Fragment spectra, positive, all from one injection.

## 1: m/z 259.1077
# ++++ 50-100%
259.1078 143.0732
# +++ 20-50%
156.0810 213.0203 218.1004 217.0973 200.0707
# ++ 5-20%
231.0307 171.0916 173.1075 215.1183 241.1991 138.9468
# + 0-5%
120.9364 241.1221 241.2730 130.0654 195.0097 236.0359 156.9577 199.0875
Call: C14H15N2O3+; most likely C14H14N2O3 as [M+H]+. No structure assigned. Likely class: Carboxylic acids and derivatives. Elutes at 246 s.
Structure candidates for C14H14N2O3 [M+H]+, most likely first: 2-acetamido-3-quinolin-6-ylpropanoic acid, CC(=O)NC(Cc1ccc2ncccc2c1)C(=O)O (25%); 2-acetamido-3-quinolin-3-ylpropanoic acid, CC(=O)NC(Cc1cnc2ccccc2c1)C(=O)O (6%); something else (69%)
Assigned peaks: 259.1078 precursor; 217.0973 C12H13N2O2+ (C2H2O lost); 215.1183 C13H15N2O+ (CO2 lost); 200.0707 C12H10NO2+ (C2H5NO lost); 173.1075 C11H13N2+ (C3H2O3 lost); 171.0916 C11H11N2+ (C3H4O3 lost); 156.0810 C11H10N+; 143.0732 C10H9N+•

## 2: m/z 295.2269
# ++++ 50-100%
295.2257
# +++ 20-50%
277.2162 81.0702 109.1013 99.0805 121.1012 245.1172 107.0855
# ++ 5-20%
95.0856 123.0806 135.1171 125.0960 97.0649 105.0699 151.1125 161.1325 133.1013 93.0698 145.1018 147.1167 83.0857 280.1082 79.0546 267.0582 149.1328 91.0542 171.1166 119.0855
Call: Ion formula C18H31O3+; adduct and structure open. Elutes at 253 s.
Assigned peaks: 295.2257 precursor; 277.2162 C18H29O2+ (H2O lost); 161.1325 C12H17+; 151.1125 C10H15O+; 149.1328 C11H17+; 147.1167 C11H15+; 145.1018 C11H13+; 135.1171 C10H15+; 133.1013 C10H13+; 125.0960 C8H13O+; 123.0806 C8H11O+; 121.1012 C9H13+; 119.0855 C9H11+; 109.1013 C8H13+; 107.0855 C8H11+; 105.0699 C8H9+; 99.0805 C6H11O+; 97.0649 C6H9O+; 95.0856 C7H11+; 93.0698 C7H9+; 91.0542 C7H7+; 83.0857 C6H11+; 81.0702 C6H9+; 79.0546 C6H7+

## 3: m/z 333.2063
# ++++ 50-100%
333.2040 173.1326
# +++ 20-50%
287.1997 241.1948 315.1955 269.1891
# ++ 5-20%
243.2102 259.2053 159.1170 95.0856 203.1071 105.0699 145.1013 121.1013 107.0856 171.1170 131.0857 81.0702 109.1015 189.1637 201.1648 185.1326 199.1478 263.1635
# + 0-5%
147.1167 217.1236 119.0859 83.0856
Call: Tentative: Gibberellin A12 (C20H28O4, [M+H]+), C=C1CC23CC1CCC2C1(C)CCCC(C)(C(=O)O)C1C3C(=O)O, or a close isomer. Elutes at 258 s.
Assigned peaks: 333.2040 precursor; 315.1955 C20H27O3+ (H2O lost); 287.1997 C19H27O2+ (CH2O2 lost); 269.1891 C19H25O+ (CH2O2 + H2O lost); 259.2053 C18H27O+ (C2H2O3 lost); 243.2102 C18H27+ (C2H2O4 lost); 241.1948 C18H25+ (C2H4O4 lost); 201.1648 C15H21+; 199.1478 C15H19+; 185.1326 C14H17+; 173.1326 C13H17+; 171.1170 C13H15+; 159.1170 C12H15+; 147.1167 C11H15+; 145.1013 C11H13+; 131.0857 C10H11+; 121.1013 C9H13+; 119.0859 C9H11+; 109.1015 C8H13+; 107.0856 C8H11+; 105.0699 C8H9+; 95.0856 C7H11+; 81.0702 C6H9+

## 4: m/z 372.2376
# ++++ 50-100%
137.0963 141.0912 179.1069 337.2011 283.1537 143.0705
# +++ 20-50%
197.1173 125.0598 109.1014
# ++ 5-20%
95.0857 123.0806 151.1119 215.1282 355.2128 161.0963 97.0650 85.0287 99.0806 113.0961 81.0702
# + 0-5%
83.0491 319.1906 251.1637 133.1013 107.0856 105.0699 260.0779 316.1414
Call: C19H34NO6+; most likely C19H30O6 as [M+NH4]+. No structure assigned. Elutes at 257 s.
Assigned peaks: 355.2128 C19H31O6+ (NH3 lost); 337.2011 C19H29O5+ (H2O + NH3 lost); 319.1906 C19H27O4+ (2 H2O + NH3 lost); 283.1537 C15H23O5+ (C4H11NO lost); 251.1637 C15H23O3+; 215.1282 C11H19O4+; 197.1173 C11H17O3+; 179.1069 C11H15O2+; 161.0963 C11H13O+; 151.1119 C10H15O+; 143.0705 C7H11O3+; 141.0912 C8H13O2+; 137.0963 C9H13O+; 133.1013 C10H13+; 125.0598 C7H9O2+; 123.0806 C8H11O+; 113.0961 C7H13O+; 109.1014 C8H13+; 99.0806 C6H11O+; 97.0650 C6H9O+; 95.0857 C7H11+; 85.0287 C4H5O2+; 83.0491 C5H7O+; 81.0702 C6H9+

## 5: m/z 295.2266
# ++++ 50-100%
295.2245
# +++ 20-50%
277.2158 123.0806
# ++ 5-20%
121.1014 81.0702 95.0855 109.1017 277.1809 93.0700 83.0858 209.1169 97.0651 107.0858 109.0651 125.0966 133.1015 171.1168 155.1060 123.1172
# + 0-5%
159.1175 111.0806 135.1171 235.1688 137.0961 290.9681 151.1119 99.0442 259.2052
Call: No confident match or formula. Elutes at 260 s.

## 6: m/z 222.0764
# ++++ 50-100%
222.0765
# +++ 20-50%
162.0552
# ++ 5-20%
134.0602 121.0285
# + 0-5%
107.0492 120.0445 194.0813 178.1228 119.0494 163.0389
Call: C11H12NO4+; most likely C11H11NO4 as [M+H]+. No structure assigned. Elutes at 247 s.
Structure candidates for C11H11NO4 [M+H]+, most likely first: methyl-2-(2'-hydroxyphenyl)-2-oxazoline-, COC(=O)C1COC(c2ccccc2O)=N1 (21%); COC(=O)C1COC(c2ccc(O)cc2)=N1 (11%); something else (68%)
Assigned peaks: 222.0765 precursor; 194.0813 C10H12NO3+ (CO lost); 162.0552 C9H8NO2+ (C2H4O2 lost); 134.0602 C8H8NO+ (C3H4O3 lost); 121.0285 C7H5O2+; 120.0445 C7H6NO+; 107.0492 C7H7O+

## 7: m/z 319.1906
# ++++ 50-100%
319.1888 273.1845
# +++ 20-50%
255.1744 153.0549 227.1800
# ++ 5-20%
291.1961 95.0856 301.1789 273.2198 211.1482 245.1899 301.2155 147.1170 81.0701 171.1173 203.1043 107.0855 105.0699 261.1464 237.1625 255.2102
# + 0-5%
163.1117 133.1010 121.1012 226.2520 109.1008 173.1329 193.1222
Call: Ion formula C19H27O4+; adduct and structure open. Elutes at 254 s.
Assigned peaks: 319.1888 precursor; 301.1789 C19H25O3+ (H2O lost); 291.1961 C18H27O3+ (CO lost); 273.1845 C18H25O2+ (CH2O2 lost); 255.1744 C18H23O+ (CH2O2 + H2O lost); 245.1899 C17H25O+ (C2H2O3 lost); 227.1800 C17H23+ (C2H4O4 lost); 211.1482 C16H19+; 193.1222 C12H17O2+; 173.1329 C13H17+; 171.1173 C13H15+; 163.1117 C11H15O+; 153.0549 C8H9O3+; 147.1170 C11H15+; 133.1010 C10H13+; 121.1012 C9H13+; 109.1008 C8H13+; 107.0855 C8H11+; 105.0699 C8H9+; 95.0856 C7H11+; 81.0701 C6H9+

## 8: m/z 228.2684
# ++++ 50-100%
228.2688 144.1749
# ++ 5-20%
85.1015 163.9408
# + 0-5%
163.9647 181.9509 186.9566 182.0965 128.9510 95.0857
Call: Ion formula C15H34N+; adduct and structure open. Elutes at 256 s.
Assigned peaks: 228.2688 precursor; 144.1749 C9H22N+ (C6H12 lost); 85.1015 C6H13+

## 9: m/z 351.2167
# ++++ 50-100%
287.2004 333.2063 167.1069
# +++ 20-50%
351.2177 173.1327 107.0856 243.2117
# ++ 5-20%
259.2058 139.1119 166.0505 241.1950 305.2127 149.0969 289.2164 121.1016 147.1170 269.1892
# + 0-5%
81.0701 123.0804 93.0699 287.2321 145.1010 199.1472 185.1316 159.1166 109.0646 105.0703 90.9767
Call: Ion formula C20H31O5+; adduct and structure open. Another ion of the same compound would help confirm this. Elutes at 259 s.
Assigned peaks: 351.2177 precursor; 333.2063 C20H29O4+ (H2O lost); 305.2127 C19H29O3+ (CH2O2 lost); 289.2164 C19H29O2+ (CH2O3 lost); 287.2004 C19H27O2+ (CH2O2 + H2O lost); 269.1892 C19H25O+ (CH6O4 lost); 259.2058 C18H27O+ (C2H4O4 lost); 243.2117 C18H27+; 241.1950 C18H25+; 185.1316 C14H17+; 173.1327 C13H17+; 167.1069 C10H15O2+; 149.0969 C10H13O+; 147.1170 C11H15+; 145.1010 C11H13+; 139.1119 C9H15O+; 123.0804 C8H11O+; 121.1016 C9H13+; 107.0856 C8H11+; 93.0699 C7H9+; 81.0701 C6H9+

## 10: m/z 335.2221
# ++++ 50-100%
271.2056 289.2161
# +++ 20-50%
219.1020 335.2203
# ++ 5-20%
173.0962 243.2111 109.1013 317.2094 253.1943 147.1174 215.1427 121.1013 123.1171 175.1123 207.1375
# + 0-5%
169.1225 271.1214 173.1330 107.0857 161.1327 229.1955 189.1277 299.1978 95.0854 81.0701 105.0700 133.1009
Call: C20H31O4+; most likely C20H30O4 as [M+H]+. No structure assigned. Elutes at 260 s.
Assigned peaks: 335.2203 precursor; 289.2161 C19H29O2+ (CH2O2 lost); 271.2056 C19H27O+ (CH2O2 + H2O lost); 253.1943 C19H25+ (CH6O4 lost); 243.2111 C18H27+ (C2H4O4 lost); 219.1020 C13H15O3+; 215.1427 C15H19O+; 207.1375 C13H19O2+; 175.1123 C12H15O+; 173.1330 C13H17+; 173.0962 C12H13O+; 169.1225 C10H17O2+; 147.1174 C11H15+; 123.1171 C9H15+; 121.1013 C9H13+; 109.1013 C8H13+

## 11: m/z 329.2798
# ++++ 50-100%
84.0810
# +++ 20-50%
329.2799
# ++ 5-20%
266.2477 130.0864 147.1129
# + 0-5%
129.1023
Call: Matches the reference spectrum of Lauroyl Lysine. Formula C18H36N2O3, ion [M+H]+, structure CCCCCCCCCCCC(=O)NCCCCC(N)C(=O)O. The spectrum does not place double bonds or branches. Elutes at 256 s.
Assigned peaks: 329.2799 precursor; 266.2477 C17H32NO+ (CH5NO2 lost); 147.1129 C6H15N2O2+; 130.0864 C6H12NO2+; 129.1023 C6H13N2O+; 84.0810 C5H10N+

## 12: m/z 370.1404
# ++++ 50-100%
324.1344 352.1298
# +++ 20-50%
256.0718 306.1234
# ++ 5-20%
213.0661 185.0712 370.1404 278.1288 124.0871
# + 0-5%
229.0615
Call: C19H20N3O5+; most likely C19H19N3O5 as [M+H]+. No structure assigned. Elutes at 262 s.
Assigned peaks: 370.1404 precursor; 352.1298 C19H18N3O4+ (H2O lost); 324.1344 C18H18N3O3+ (CH2O2 lost); 306.1234 C18H16N3O2+ (CH2O2 + H2O lost); 278.1288 C17H16N3O+ (C2H4O4 lost); 256.0718 C13H10N3O3+; 213.0661 C12H9N2O2+; 185.0712 C11H9N2O+; 124.0871 C6H10N3+

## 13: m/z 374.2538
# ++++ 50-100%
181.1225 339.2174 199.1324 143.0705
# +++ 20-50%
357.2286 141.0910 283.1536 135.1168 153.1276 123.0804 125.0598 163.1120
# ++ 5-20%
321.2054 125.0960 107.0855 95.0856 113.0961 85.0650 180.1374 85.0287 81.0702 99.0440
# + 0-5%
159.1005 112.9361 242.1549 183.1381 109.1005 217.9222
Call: C19H36NO6+; most likely C19H32O6 as [M+NH4]+. No structure assigned. Elutes at 247 s.
Assigned peaks: 357.2286 C19H33O6+ (NH3 lost); 339.2174 C19H31O5+ (H2O + NH3 lost); 321.2054 C19H29O4+ (2 H2O + NH3 lost); 242.1549 C16H20NO+; 199.1324 C11H19O3+; 183.1381 C11H19O2+; 181.1225 C11H17O2+; 163.1120 C11H15O+; 153.1276 C10H17O+; 143.0705 C7H11O3+; 141.0910 C8H13O2+; 135.1168 C10H15+; 125.0960 C8H13O+; 125.0598 C7H9O2+; 123.0804 C8H11O+; 113.0961 C7H13O+; 109.1005 C8H13+; 107.0855 C8H11+; 99.0440 C5H7O2+; 95.0856 C7H11+; 85.0650 C5H9O+; 85.0287 C4H5O2+; 81.0702 C6H9+

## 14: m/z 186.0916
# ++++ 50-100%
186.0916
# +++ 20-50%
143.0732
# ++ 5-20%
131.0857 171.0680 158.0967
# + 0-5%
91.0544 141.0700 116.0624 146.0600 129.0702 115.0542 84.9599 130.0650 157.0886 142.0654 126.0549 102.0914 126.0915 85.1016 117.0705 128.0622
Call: Ion formula C12H12NO+; adduct and structure open. Elutes at 265 s.
Assigned peaks: 186.0916 precursor; 171.0680 C11H9NO+•; 158.0967 C11H12N+ (CO lost); 146.0600 C9H8NO+ (C3H4 lost); 143.0732 C10H9N+•; 142.0654 C10H8N+ (C2H4O lost); 141.0700 C11H9+ (CH3NO lost); 131.0857 C10H11+ (C2HNO lost); 130.0650 C9H8N+ (C3H4O lost); 129.0702 C10H9+ (C2H3NO lost); 115.0542 C9H7+ (C3H5NO lost); 91.0544 C7H7+ (C5H5NO lost)

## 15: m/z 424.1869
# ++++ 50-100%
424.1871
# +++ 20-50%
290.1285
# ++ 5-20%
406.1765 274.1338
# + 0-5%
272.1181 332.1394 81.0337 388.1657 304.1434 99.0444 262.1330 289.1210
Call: Tentative composition C23H26N3O5+. Elutes at 250 s.
Assigned peaks: 424.1871 precursor; 406.1765 C23H24N3O4+ (H2O lost); 332.1394 C20H18N3O2+ (C3H8O3 lost); 290.1285 C18H16N3O+; 274.1338 C18H16N3+; 272.1181 C18H14N3+; 81.0337 C5H5O+

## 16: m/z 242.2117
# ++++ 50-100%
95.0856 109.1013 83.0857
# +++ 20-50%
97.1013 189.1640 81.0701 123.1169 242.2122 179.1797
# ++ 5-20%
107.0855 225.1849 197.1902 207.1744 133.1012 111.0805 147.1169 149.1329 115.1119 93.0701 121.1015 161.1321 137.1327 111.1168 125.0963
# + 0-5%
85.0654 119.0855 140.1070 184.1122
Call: Ion formula C14H28NO2+; adduct and structure open. Elutes at 253 s.
Assigned peaks: 242.2122 precursor; 225.1849 C14H25O2+ (NH3 lost); 207.1744 C14H23O+ (H2O + NH3 lost); 197.1902 C13H25O+ (CH3NO lost); 189.1640 C14H21+ (2 H2O + NH3 lost); 179.1797 C13H23+ (CH5NO2 lost); 161.1321 C12H17+ (C2H11NO2 lost); 149.1329 C11H17+ (C3H11NO2 lost); 147.1169 C11H15+ (C3H13NO2 lost); 137.1327 C10H17+; 133.1012 C10H13+; 125.0963 C8H13O+; 123.1169 C9H15+; 121.1015 C9H13+; 115.1119 C7H15O+; 111.1168 C8H15+; 111.0805 C7H11O+; 109.1013 C8H13+; 107.0855 C8H11+; 97.1013 C7H13+; 95.0856 C7H11+; 93.0701 C7H9+; 85.0654 C5H9O+; 83.0857 C6H11+; 81.0701 C6H9+

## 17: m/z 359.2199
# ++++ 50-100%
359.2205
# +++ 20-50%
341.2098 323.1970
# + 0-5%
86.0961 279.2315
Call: Ion formula C20H32NaO4+; adduct and structure open. Elutes at 267 s.
Assigned peaks: 359.2205 precursor; 341.2098 C20H30NaO3+ (H2O lost); 279.2315 C18H31O2+ (C2HNaO2 lost)

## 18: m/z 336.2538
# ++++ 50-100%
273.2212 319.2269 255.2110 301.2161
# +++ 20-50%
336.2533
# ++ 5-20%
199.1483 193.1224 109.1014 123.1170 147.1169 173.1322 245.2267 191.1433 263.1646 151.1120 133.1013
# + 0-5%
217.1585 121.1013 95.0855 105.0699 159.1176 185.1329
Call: Ion formula C20H34NO3+; adduct and structure open. Elutes at 265 s.
Assigned peaks: 336.2533 precursor; 319.2269 C20H31O3+ (NH3 lost); 301.2161 C20H29O2+ (H2O + NH3 lost); 273.2212 C19H29O+ (CH5NO2 lost); 263.1646 C16H23O3+ (C4H11N lost); 255.2110 C19H27+ (CH7NO3 lost); 245.2267 C18H29+ (C2H5NO3 lost); 193.1224 C12H17O2+; 191.1433 C13H19O+; 173.1322 C13H17+; 151.1120 C10H15O+; 147.1169 C11H15+; 133.1013 C10H13+; 123.1170 C9H15+; 109.1014 C8H13+

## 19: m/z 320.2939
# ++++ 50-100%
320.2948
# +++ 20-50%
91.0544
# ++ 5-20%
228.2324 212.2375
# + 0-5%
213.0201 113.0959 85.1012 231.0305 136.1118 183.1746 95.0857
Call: C21H38NO+; most likely C21H38NO as [M]+. No structure assigned. Likely class: Benzene and substituted derivatives. Elutes at 249 s.
Structure candidates for C21H38NO [M]+, most likely first: benzyl-(12-hydroxydodecyl)-dimethylazanium, C[N+](C)(CCCCCCCCCCCCO)Cc1ccccc1 (48%); benzyl-(2-hydroxydodecyl)-dimethylazanium, CCCCCCCCCCC(O)C[N+](C)(C)Cc1ccccc1 (12%); benzyl-(11-hydroxydodecyl)-dimethylazanium, CC(O)CCCCCCCCCC[N+](C)(C)Cc1ccccc1 (10%); something else (30%)
Assigned peaks: 320.2948 precursor; 228.2324 C14H30NO+ (C7H8 lost); 212.2375 C14H30N+; 113.0959 C7H13O+; 91.0544 C7H7+; 85.1012 C6H13+

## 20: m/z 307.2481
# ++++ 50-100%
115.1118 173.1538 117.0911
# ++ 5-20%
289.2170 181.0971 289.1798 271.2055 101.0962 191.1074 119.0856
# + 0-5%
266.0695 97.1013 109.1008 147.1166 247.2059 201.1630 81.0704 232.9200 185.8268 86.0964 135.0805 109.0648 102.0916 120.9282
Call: C16H35O5+; most likely C16H34O5 as [M+H]+. No structure assigned. Elutes at 267 s.
Assigned peaks: 173.1538 C10H21O2+; 119.0856 C9H11+; 117.0911 C6H13O2+; 115.1118 C7H15O+; 101.0962 C6H13O+; 97.1013 C7H13+

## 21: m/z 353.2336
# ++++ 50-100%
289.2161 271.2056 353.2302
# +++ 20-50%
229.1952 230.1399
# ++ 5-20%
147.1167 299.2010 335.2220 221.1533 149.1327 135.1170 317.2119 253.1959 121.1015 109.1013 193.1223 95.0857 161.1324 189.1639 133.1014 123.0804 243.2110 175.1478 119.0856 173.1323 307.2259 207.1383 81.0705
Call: No confident match or formula. Elutes at 248 s.

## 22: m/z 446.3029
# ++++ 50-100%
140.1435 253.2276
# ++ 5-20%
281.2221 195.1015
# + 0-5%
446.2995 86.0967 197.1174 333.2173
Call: Ion formula C25H40N3O4+; adduct and structure open. Elutes at 251 s.
Assigned peaks: 446.2995 precursor; 281.2221 C16H29N2O2+; 253.2276 C15H29N2O+; 195.1015 C11H15O3+; 140.1435 C9H18N+; 86.0967 C5H12N+

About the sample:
Organism: Amycolatopsis
Acquired on: Q-Exactive
Study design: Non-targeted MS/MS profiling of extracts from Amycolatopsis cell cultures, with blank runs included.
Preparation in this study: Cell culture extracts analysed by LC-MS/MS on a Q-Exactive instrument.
Run details: material: cell culture extract; method: Q-Exactive LC-MS/MS
Study: Amycolatopsis Extracts
